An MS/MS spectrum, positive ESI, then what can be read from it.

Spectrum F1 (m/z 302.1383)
97.065: 1037 C6H9O+
99.043: 579
109.100: 1300 C8H13+
115.053: 662
123.117: 843 C9H15+
135.044: 1767 C8H7O2+
135.079: 681
143.051: 783
164.869: 1238
165.876: 876
166.870: 846
170.087: 602
188.141: 1260
201.053: 9999 C12H9O3+
218.104: 1075
222.995: 615
230.099: 1363
234.096: 1289
239.175: 1110
241.149: 1705
243.111: 1609
243.155: 967
246.914: 630
252.117: 1277
254.895: 564
256.114: 717
271.040: 795
284.972: 511
Composition C17H20NO4+; not identified further. Estimated probability 0.92.

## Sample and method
Sample origin: Homo sapiens
Acquired on: 6545 Q-TOF LC/MS
Dataset: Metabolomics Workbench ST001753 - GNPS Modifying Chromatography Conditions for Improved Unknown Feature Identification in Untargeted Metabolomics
